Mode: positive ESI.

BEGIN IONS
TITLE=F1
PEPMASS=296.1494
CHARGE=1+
296.1503 100 C15H22NO5+ precursor
250.1438 35 C14H20NO3+
251.1474 22
192.1020 20 C11H14NO2+
74.0973 20 C4H12N+
165.0917 20 C10H13O2+
149.0966 17 C10H13O+
278.1024 16
74.0243 13 C2H4NO2+
208.1330 12 C12H18NO2+
278.1402 12 C15H20NO4+
191.1069 12 C12H15O2+
222.1487 12 C13H20NO2+
232.0984 12
250.1087 11 C13H16NO4+
264.1230 11 C14H18NO4+
132.0807 11 C9H10N+
190.1229 10 C12H16NO+
160.0756 10 C10H10NO+
105.0700 9 C8H9+
190.0862 9 C11H12NO2+
236.0916 8 C12H14NO4+
END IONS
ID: C15H22NO5+; most likely C15H21NO5 as [M+H]+. No structure assigned. Estimated probability 0.93. It comes off at 2.5 min.

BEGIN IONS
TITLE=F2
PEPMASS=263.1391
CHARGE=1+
263.1390 100 C14H19N2O3+ precursor
231.1129 78 C13H15N2O2+
245.0549 24
245.1303 15
175.0746 14
203.1181 13 C12H15N2O+
189.0892 12
147.0805 10 C10H11O+
217.0873 10 C13H13O3+
245.0897 10
173.0960 9 C12H13O+
175.1119 8 C12H15O+
143.0857 8 C11H11+
157.1012 8 C12H13+
119.0858 8 C9H11+
120.0812 7 C8H10N+
219.2346 7
161.0956 7 C11H13O+
217.1236 7
216.0897 6
171.0802 6 C12H11O+
105.0699 6 C8H9+
END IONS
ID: Composition C14H19N2O3+; not identified further. Estimated probability 0.98. It comes off at 2.5 min.

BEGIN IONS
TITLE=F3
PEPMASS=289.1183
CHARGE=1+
289.1185 100 C15H17N2O4+ precursor
271.1076 86 C15H15N2O3+
257.1285 41
245.1288 20 C14H17N2O2+
100.1124 11
229.1356 8
197.1094 6
243.1115 5
225.1022 5 C14H13N2O+
210.0793 5
271.0748 3
253.0981 3
173.0964 3
201.0899 3
159.0811 3
169.1019 2
162.1135 2
187.0761 2
117.0701 2
215.1063 2
157.1015 2
121.0651 2
END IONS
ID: Composition C15H17N2O4+; not identified further. Estimated probability 0.99. It comes off at 2.5 min.

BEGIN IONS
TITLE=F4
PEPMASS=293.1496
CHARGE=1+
293.1502 100 C15H21N2O4+ precursor
261.1234 29 C14H17N2O3+
275.1389 25 C15H19N2O3+
275.1011 8
233.1299 5 C13H17N2O2+
201.0885 5
173.0961 4 C12H13O+
159.0803 4 C11H11O+
261.0882 4
136.0761 4 C8H10NO+
247.1027 4
217.1338 4 C13H17N2O+
187.0752 3 C12H11O2+
124.0758 3 C7H10NO+
247.1436 3
243.1126 3 C14H15N2O2+
161.0963 3 C11H13O+
205.0978 3 C11H13N2O2+
138.0913 3 C8H12NO+
233.0898 3
276.1237 3 C15H18NO4+
159.1170 3 C12H15+
END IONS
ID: Composition C15H21N2O4+; not identified further. Estimated probability 0.98. It comes off at 2.5 min.

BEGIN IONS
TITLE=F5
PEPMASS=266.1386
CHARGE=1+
266.1396 100 C14H20NO4+ precursor
248.1287 65 C14H18NO3+
234.1121 38 C13H16NO3+
74.0970 37 C4H12N+
248.0929 34
220.0969 23 C12H14NO3+
206.0826 16 C11H12NO3+
206.1192 15
192.1031 13 C11H14NO2+
220.1343 12 C13H18NO2+
204.1020 11 C12H14NO2+
178.0871 11 C10H12NO2+
252.0869 10
230.1188 10 C14H16NO2+
234.0766 10
162.0915 9 C10H12NO+
105.0706 8 C8H9+
224.1285 8 C12H18NO3+
174.0903 7
176.1076 7 C11H14NO+
188.1073 7 C12H14NO+
136.0762 7 C8H10NO+
END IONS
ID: Composition C14H20NO4+; not identified further. Estimated probability 1.00. It comes off at 2.5 min.

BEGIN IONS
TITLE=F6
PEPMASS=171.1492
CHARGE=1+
89.0714 100 C3H9N2O+
171.1492 90 C9H19N2O+ precursor
72.0450 88 C3H6NO+
97.0289 37
111.0445 25
83.0861 24 C6H11+
81.0703 15 C6H9+
148.9769 15
55.0550 14 C4H7+
143.0856 14
153.0550 12
156.0929 11
125.0598 10
83.0496 10 C5H7O+
153.1104 9
97.0651 8 C6H9O+
130.9665 8
79.0546 7 C6H7+
157.0497 6
153.0908 6
128.0623 5
139.0393 5
END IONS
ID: C9H19N2O+; most likely C9H18N2O as [M+H]+. No structure assigned. Estimated probability 0.95. It comes off at 2.5 min.
Ranked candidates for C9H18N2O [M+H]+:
  0.10 3-Cyclohexyl-1,1-dimethylurea, CN(C)C(=O)NC1CCCCC1
  0.90 other

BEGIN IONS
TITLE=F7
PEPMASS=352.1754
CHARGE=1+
74.0970 100 C4H12N+
334.1261 17
274.1084 15 C15H16NO4+
57.0707 12 C4H9+
288.1248 10
306.1353 8 C16H20NO5+
260.0925 8
334.1705 7
124.0760 6 C7H10NO+
292.1231 6
335.1236 6
232.0983 6 C13H14NO3+
316.1193 6
334.0913 6
161.0960 6 C11H13O+
121.0647 6 C8H9O+
228.1029 5
274.0752 5
69.0342 5 C4H5O+
244.1010 5
244.1358 5
302.1013 5
END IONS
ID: Composition C18H26NO6+; not identified further. Estimated probability 0.93. It comes off at 2.5 min.
Ranked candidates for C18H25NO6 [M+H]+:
  0.06 Senecionine N-oxide, CC=C1CC(C)C(C)(O)C(=O)OCC2=CC[N+]3([O-])CCC(OC1=O)C23
  0.04 Angularine, C=C1CC(=CC)C(=O)OC2CCN3CC(O)C(COC(=O)C1(C)O)C23
  0.90 other

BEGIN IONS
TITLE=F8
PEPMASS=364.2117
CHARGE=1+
364.2146 100 C20H30NO5+ precursor
332.1853 27 C19H26NO4+
74.0971 14 C4H12N+
124.1125 7 C8H14N+
346.1322 5
320.2223 4 C19H30NO3+
314.1754 3 C19H24NO3+
318.1363 3
346.2039 2
70.0659 2 C4H8N+
290.1052 2
218.1177 2 C13H16NO2+
332.1429 2
328.1223 2
240.1024 2
137.0590 2
258.1120 2
112.0757 2 C6H10NO+
286.1068 2
230.1177 2 C14H16NO2+
346.0892 2
121.0652 2 C8H9O+
END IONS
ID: Composition C20H30NO5+; not identified further. Estimated probability 0.97. It comes off at 2.5 min.

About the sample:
Source given for the study: environmental samples
Acquired on: Q Exactive HF
Preparation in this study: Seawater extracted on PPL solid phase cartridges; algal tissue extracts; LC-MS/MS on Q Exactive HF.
Sample metadata: material: seawater dissolved organic matter; extract: PPL solid phase extraction; setting: kelp forest site 1; water position: Mid_water
Study: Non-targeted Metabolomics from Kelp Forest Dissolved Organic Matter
